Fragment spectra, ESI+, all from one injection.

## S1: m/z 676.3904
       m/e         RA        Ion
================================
  479.3014        100 C27H43O7+
  269.1749         76 C15H25O4+
  211.1331         62 C12H19O3+
  285.1699         55 C15H25O5+
  193.1226         43 C12H17O2+
  461.2903         30
  267.1591         20 C15H23O4+
  195.1383         15 C12H19O2+
  149.1327         12  C11H17+
   81.0706         10    C6H9+
   93.0704          8    C7H9+
  175.1117          8 C12H15O+
   83.0862          8   C6H11+
   67.0551          7    C5H7+
   81.0342          7   C5H5O+
  133.1015          5  C10H13+
  135.1171          5  C10H15+
   95.0499          4   C6H7O+
  147.1169          3
  121.1014          3
  131.0860          3
Assignment: Likely formula C33H54O13 ([M+NH4]+, ion C33H58NO13+). Estimated probability 0.98. Retention 409 s.

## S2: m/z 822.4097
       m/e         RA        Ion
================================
  169.0496        100  C8H9O4+
  109.0288         43  C6H5O2+
  295.1541         31 C16H23O5+
  109.1016         25   C8H13+
  127.0392         14  C6H7O3+
  253.1435         10 C14H21O4+
  463.3063          8 C27H43O6+
  211.0598          8
  127.1120          4  C8H15O+
  269.1743          4
   67.0550          3
Assignment: Likely formula C38H60O18 ([M+NH4]+, ion C38H64NO18+). Estimated probability 0.93. Retention 410 s.

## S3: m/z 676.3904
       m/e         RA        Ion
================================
  479.3007        100 C27H43O7+
  269.1749         78 C15H25O4+
  211.1331         63 C12H19O3+
  285.1698         55 C15H25O5+
  461.2898         41
  193.1226         37 C12H17O2+
  267.1591         25 C15H23O4+
  149.1327         12  C11H17+
  195.1378         11 C12H19O2+
   81.0707          9    C6H9+
   83.0864          8   C6H11+
   81.0342          7   C5H5O+
  133.1015          6  C10H13+
  175.1118          5 C12H15O+
   93.0705          5    C7H9+
  111.0808          5  C7H11O+
  107.0863          4   C8H11+
  157.1013          4  C12H13+
  177.1279          4 C12H17O+
   67.0551          4    C5H7+
  159.1168          3
  147.1169          3
   95.0497          3
Assignment: Likely formula C33H54O13 ([M+NH4]+, ion C33H58NO13+). Estimated probability 0.99. Retention 410 s.

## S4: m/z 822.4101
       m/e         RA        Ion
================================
  169.0497        100  C8H9O4+
  109.0288         36  C6H5O2+
  295.1543         29 C16H23O5+
  109.1016         25   C8H13+
  127.0392         12  C6H7O3+
  253.1437         10 C14H21O4+
  463.3061          8 C27H43O6+
  211.0600          8 C10H11O5+
  127.1121          5  C8H15O+
  269.1752          4
  229.0713          3
Assignment: Likely formula C38H60O18 ([M+NH4]+, ion C38H64NO18+). Estimated probability 0.93. Retention 411 s.

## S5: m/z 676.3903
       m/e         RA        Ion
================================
  479.3008        100 C27H43O7+
  269.1747         65
  211.1327         55 C12H19O3+
  285.1698         46 C15H25O5+
  193.1225         30 C12H17O2+
  461.2899         28
  267.1588         21
  195.1390         13 C12H19O2+
   81.0709          9    C6H9+
  149.1331          8  C11H17+
  133.1019          8  C10H13+
  175.1131          8 C12H15O+
  159.1172          6  C12H15+
  107.0863          5   C8H11+
  269.2025          5
   81.0345          5   C5H5O+
  443.2799          5
  135.1177          5  C10H15+
   93.0704          5    C7H9+
   83.0862          5   C6H11+
  147.1178          4
  372.0715          4
   95.0501          3
   67.0552          3
  522.7980          3
   69.0708          3
Assignment: Likely formula C33H54O13 ([M+NH4]+, ion C33H58NO13+). Estimated probability 0.99. Retention 412 s.

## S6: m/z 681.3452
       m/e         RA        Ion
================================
  681.3461        100 C33H54NaO13+ precursor
  469.2051         16 C21H34NaO10+
  453.2112         12 C21H34NaO9+
  342.8471          1
  629.4728          1
  125.8661          1
   88.0278          1
   61.0160          1
Assignment: Likely formula C33H54O13 ([M+Na]+, ion C33H54NaO13+). Another ion of the same compound would help confirm this. Estimated probability 0.92. Retention 412 s.

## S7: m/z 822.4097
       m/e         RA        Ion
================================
  169.0496        100  C8H9O4+
  109.0288         41  C6H5O2+
  295.1542         28 C16H23O5+
  109.1016         25   C8H13+
  127.0392         13  C6H7O3+
  463.3062          9 C27H43O6+
  211.0603          9 C10H11O5+
  253.1434          9 C14H21O4+
  269.1748          5 C15H25O4+
  127.1123          4
Assignment: Likely formula C38H60O18 ([M+NH4]+, ion C38H64NO18+). Estimated probability 0.93. Retention 412 s.

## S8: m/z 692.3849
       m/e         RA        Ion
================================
  269.1748        100 C15H25O4+
  495.2953         88
  301.1648         76 C15H25O6+
  195.1378         21 C12H19O2+
  423.2749         19 C24H39O6+
   93.0706         18    C7H9+
  283.1543         18 C15H23O5+
  149.1330         17  C11H17+
  199.1328         17 C11H19O3+
   81.0706         16    C6H9+
   67.0550         16    C5H7+
  227.1278         14 C12H19O4+
  133.1015         13  C10H13+
  267.1596         11 C15H23O4+
  477.2853         11
  125.0965         10  C8H13O+
   83.0861         10   C6H11+
  336.7118          9
   91.0548          9    C7H7+
  135.1170          9  C10H15+
   95.0861          9   C7H11+
  209.1177          9 C12H17O3+
  411.2748          8 C23H39O6+
  109.1014          8   C8H13+
  159.1178          7  C12H15+
  107.0859          7   C8H11+
  121.1015          7   C9H13+
  285.1701          7 C15H25O5+
Assignment: Likely formula C33H54O14 ([M+NH4]+, ion C33H58NO14+). Estimated probability 0.98. Retention 412 s.

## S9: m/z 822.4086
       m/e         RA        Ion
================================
  169.0497        100  C8H9O4+
  109.0288         38  C6H5O2+
  295.1541         27
  109.1016         25   C8H13+
  127.0392         13  C6H7O3+
  463.3056         10
  253.1436          9 C14H21O4+
  211.0603          8 C10H11O5+
  269.1748          6 C15H25O4+
  127.1121          4
Assignment: Likely formula C38H60O18 ([M+NH4]+, ion C38H64NO18+). Estimated probability 0.93. Retention 413 s.

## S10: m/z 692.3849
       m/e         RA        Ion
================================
  269.1748        100 C15H25O4+
  495.2963         91 C27H43O8+
  301.1647         83 C15H25O6+
  195.1383         25 C12H19O2+
  423.2745         24 C24H39O6+
  149.1325         21  C11H17+
   81.0705         18    C6H9+
  199.1332         16 C11H19O3+
   67.0550         16    C5H7+
  283.1526         15
  133.1010         14  C10H13+
   93.0703         13    C7H9+
  135.1168         12  C10H15+
  411.2746         12 C23H39O6+
  227.1279         12 C12H19O4+
  477.2850         11
  267.1588         10
  109.1016         10   C8H13+
  159.1169          9  C12H15+
  107.0858          9   C8H11+
  125.0962          8  C8H13O+
  111.0807          7  C7H11O+
  209.1178          7 C12H17O3+
   97.1016          7   C7H13+
   81.0342          7   C5H5O+
  177.1278          6 C12H17O+
   83.0861          6   C6H11+
  163.1117          6 C11H15O+
Assignment: Likely formula C33H54O14 ([M+NH4]+, ion C33H58NO14+). Estimated probability 0.90. Retention 416 s.

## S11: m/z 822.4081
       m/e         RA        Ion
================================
  169.0496        100  C8H9O4+
  109.0288         39  C6H5O2+
  295.1542         31 C16H23O5+
  109.1016         25   C8H13+
  463.3054         14
  127.0392         12  C6H7O3+
  253.1439          8 C14H21O4+
  211.0605          7 C10H11O5+
  269.1748          7 C15H25O4+
   67.0550          4
  127.1119          3
Assignment: Likely formula C38H60O18 ([M+NH4]+, ion C38H64NO18+). Estimated probability 0.92. Retention 416 s.

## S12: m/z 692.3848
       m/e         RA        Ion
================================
  269.1747        100 C15H25O4+
  495.2952         79
  301.1647         74 C15H25O6+
  195.1380         29 C12H19O2+
  423.2746         29 C24H39O6+
  149.1326         21  C11H17+
   81.0705         19    C6H9+
  199.1334         18 C11H19O3+
   67.0550         17    C5H7+
  133.1013         14  C10H13+
  411.2742         14
  283.1548         13 C15H23O5+
   93.0704         13    C7H9+
  109.1015         13   C8H13+
  227.1280         11 C12H19O4+
  193.1225         11 C12H17O2+
  107.0857         11   C8H11+
  135.1168         11  C10H15+
  477.2865         10
  125.0964          9  C8H13O+
   83.0863          9   C6H11+
  267.1591          9 C15H23O4+
   95.0861          9   C7H11+
  209.1175          8 C12H17O3+
  159.1171          8  C12H15+
  121.1013          7   C9H13+
   97.1015          7   C7H13+
  177.1279          7 C12H17O+
Assignment: Likely formula C33H54O14 ([M+NH4]+, ion C33H58NO14+). Estimated probability 0.90. Retention 417 s.

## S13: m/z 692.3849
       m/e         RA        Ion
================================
  269.1748        100 C15H25O4+
  495.2956         66 C27H43O8+
  301.1648         66 C15H25O6+
  423.2741         36
  195.1381         32 C12H19O2+
  149.1327         22  C11H17+
   81.0705         22    C6H9+
  199.1330         20 C11H19O3+
  411.2743         19
   67.0550         18    C5H7+
  133.1013         16  C10H13+
   93.0704         14    C7H9+
  109.1017         14   C8H13+
  159.1167         13  C12H15+
  107.0860         13   C8H11+
  283.1543         13 C15H23O5+
  125.0965         11  C8H13O+
  209.1180         11 C12H17O3+
  135.1171         11  C10H15+
  227.1282         10 C12H19O4+
   97.1018         10   C7H13+
  477.2828         10
   83.0862         10   C6H11+
  193.1227          9 C12H17O2+
  267.1592          9 C15H23O4+
   95.0860          8   C7H11+
  121.1015          8   C9H13+
  177.1274          8 C12H17O+
Assignment: Likely formula C33H54O14 ([M+NH4]+, ion C33H58NO14+). Estimated probability 0.91. Retention 418 s.

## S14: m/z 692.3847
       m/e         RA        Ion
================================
  269.1749        100 C15H25O4+
  495.2957         81 C27H43O8+
  301.1648         75 C15H25O6+
  423.2742         30
  195.1382         29 C12H19O2+
   81.0705         22    C6H9+
  149.1328         21  C11H17+
   67.0550         19    C5H7+
  283.1541         19 C15H23O5+
  411.2742         16
   93.0705         16    C7H9+
  199.1331         15 C11H19O3+
  133.1013         14  C10H13+
  109.1015         13   C8H13+
  227.1277         12 C12H19O4+
  125.0963         12  C8H13O+
  107.0862         11   C8H11+
   79.0548         10    C6H7+
  477.2868         10
  209.1172         10 C12H17O3+
  159.1169          9  C12H15+
  121.1014          9   C9H13+
  135.1168          9  C10H15+
   83.0862          9   C6H11+
  267.1590          8
   81.0342          8   C5H5O+
   95.0861          7   C7H11+
  163.1118          7 C11H15O+
Assignment: Likely formula C33H54O14 ([M+NH4]+, ion C33H58NO14+). Estimated probability 0.91. Retention 419 s.

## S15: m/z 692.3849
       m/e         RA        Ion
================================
  269.1748        100 C15H25O4+
  495.2956         77 C27H43O8+
  301.1647         67 C15H25O6+
  423.2742         23
  195.1381         23 C12H19O2+
   81.0705         20    C6H9+
  149.1326         20  C11H17+
  199.1327         16 C11H19O3+
   67.0549         14    C5H7+
  411.2741         14
   93.0704         13    C7H9+
  283.1538         13
  133.1013         12  C10H13+
  109.1015         11   C8H13+
  107.0859         11   C8H11+
  227.1281         10 C12H19O4+
  477.2856         10
  159.1169          9  C12H15+
  209.1174          9 C12H17O3+
  125.0962          8  C8H13O+
   81.0342          8   C5H5O+
  135.1170          8  C10H15+
  267.1595          8 C15H23O4+
  121.1015          7   C9H13+
  177.1272          7 C12H17O+
  163.1120          7 C11H15O+
   97.1016          7   C7H13+
  193.1225          7 C12H17O2+
Assignment: Likely formula C33H54O14 ([M+NH4]+, ion C33H58NO14+). Estimated probability 0.90. Retention 420 s.

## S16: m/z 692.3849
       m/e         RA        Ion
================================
  269.1749        100 C15H25O4+
  301.1648         88 C15H25O6+
  495.2959         85 C27H43O8+
  195.1382         26 C12H19O2+
  149.1326         24  C11H17+
  423.2736         23
   81.0706         20    C6H9+
  199.1329         17 C11H19O3+
   67.0550         17    C5H7+
   93.0704         15    C7H9+
  133.1014         15  C10H13+
  283.1543         13 C15H23O5+
  107.0859         13   C8H11+
  477.2845         11
  227.1280         11 C12H19O4+
  159.1167         11  C12H15+
  109.1016         11   C8H13+
  411.2750         10 C23H39O6+
  267.1589         10
  135.1170         10  C10H15+
  125.0962          9  C8H13O+
  209.1177          9 C12H17O3+
   83.0863          9   C6H11+
  163.1119          9 C11H15O+
  193.1227          9 C12H17O2+
   95.0860          9   C7H11+
   81.0341          8   C5H5O+
  177.1274          8 C12H17O+
Assignment: Likely formula C33H54O14 ([M+NH4]+, ion C33H58NO14+). Estimated probability 0.98. Retention 422 s.

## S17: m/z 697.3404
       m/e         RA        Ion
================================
  697.3407        100 C33H54NaO14+ precursor
  453.2099         19 C21H34NaO9+
  469.2055         17 C21H34NaO10+
  373.1116         15 C14H22NaO10+
  525.2307         14
  595.3099         13 C29H48NaO11+
  385.1829         12
  301.0891         11
  417.2606          7
  483.2185          7
  484.2245          7
  512.2206          7
  379.1696          7 C27H23O2+
  553.2576          6
  457.2080          6 C22H33O10+
  651.3331          5
  201.0373          5 C6H10NaO6+
  443.1896          5 C19H32NaO10+
  315.1053          5 C12H20NaO8+
  679.3322          5 C33H52NaO13+
  429.1737          5 C18H30NaO10+
  371.1692          4 C16H28NaO8+
  333.1682          4 C17H26NaO5+
  243.0847          4 C9H16NaO6+
  185.0423          4 C6H10NaO5+
  471.2203          4
  351.1782          3 C17H28NaO6+
  539.2479          3 C25H40NaO11+
Assignment: Likely formula C33H54O14 ([M+Na]+, ion C33H54NaO14+). Another ion of the same compound would help confirm this. Estimated probability 0.92. Retention 423 s.

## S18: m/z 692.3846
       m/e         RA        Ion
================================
  269.1748        100 C15H25O4+
  301.1646         92
  495.2954         87
  195.1382         25 C12H19O2+
  423.2753         23 C24H39O6+
  149.1325         22  C11H17+
   81.0705         19    C6H9+
  199.1332         16 C11H19O3+
  227.1271         16
  477.2852         16
  283.1541         16 C15H23O5+
   93.0703         15    C7H9+
   67.0550         14    C5H7+
  121.1013         13   C9H13+
  133.1012         13  C10H13+
  135.1169         12  C10H15+
  125.0967         11  C8H13O+
  411.2741         11
  209.1178         10 C12H17O3+
  107.0859         10   C8H11+
  193.1222         10 C12H17O2+
   83.0862          9   C6H11+
  109.1017          9   C8H13+
  163.1120          9 C11H15O+
  159.1172          9  C12H15+
  267.1589          8
   81.0341          7   C5H5O+
  177.1278          7 C12H17O+
Assignment: Likely formula C33H54O14 ([M+NH4]+, ion C33H58NO14+). Estimated probability 0.98. Retention 425 s.

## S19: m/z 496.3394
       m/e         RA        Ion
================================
  184.0734        100 C5H15NO4P+
  104.1074         75 C5H14NO+
  496.3406         28 C24H51NO7P+ precursor
  478.3296         10 C24H49NO6P+
   86.0970          6  C5H12N+
  313.2736          3
Assignment: lysophosphatidylcholine; LPC 16:0; C24H50NO7P; [M+H]+. Retention 425 s.

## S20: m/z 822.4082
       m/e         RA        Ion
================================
  169.0496        100  C8H9O4+
  109.0288         38  C6H5O2+
  295.1541         30
  109.1016         24   C8H13+
  127.0392         13  C6H7O3+
  463.3050         12
  253.1436          7 C14H21O4+
  211.0602          7 C10H11O5+
  269.1749          6 C15H25O4+
  127.1123          4
Assignment: Likely formula C38H60O18 ([M+NH4]+, ion C38H64NO18+). Estimated probability 0.93. Retention 425 s.

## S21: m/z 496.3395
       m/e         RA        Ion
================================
  184.0735        100 C5H15NO4P+
  104.1074         82 C5H14NO+
  496.3403         31 C24H51NO7P+ precursor
  478.3299         11 C24H49NO6P+
   86.0970          7  C5H12N+
  313.2735          3
Assignment: [M+H]+ of LPC 16:0, C24H50NO7P (rule-based lipid annotation). Retention 426 s.

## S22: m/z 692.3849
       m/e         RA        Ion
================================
  269.1750        100 C15H25O4+
  301.1649         97 C15H25O6+
  495.2955         83
  477.2827         28
  283.1528         25
  423.2750         22 C24H39O6+
  149.1327         21  C11H17+
  195.1380         19 C12H19O2+
   67.0550         19    C5H7+
  227.1277         17 C12H19O4+
   81.0705         17    C6H9+
  135.1170         16  C10H15+
   93.0705         15    C7H9+
  107.0861         14   C8H11+
  199.1334         14 C11H19O3+
  121.1015         13   C9H13+
  163.1115         12 C11H15O+
  133.1017         12  C10H13+
  109.1018         11   C8H13+
   81.0340         11   C5H5O+
  209.1167          9
   79.0549          9    C6H7+
  267.1595          9 C15H23O4+
  125.0966          9  C8H13O+
  159.1165          9  C12H15+
   69.0708          8    C5H9+
   83.0860          8   C6H11+
  119.0855          8   C9H11+
Assignment: Likely formula C33H54O14 ([M+NH4]+, ion C33H58NO14+). Estimated probability 0.98. Retention 426 s.

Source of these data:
Organism: Cercis canadensis
Acquired on: Orbitrap Fusion
Setting: botanical garden, adult live plants
Data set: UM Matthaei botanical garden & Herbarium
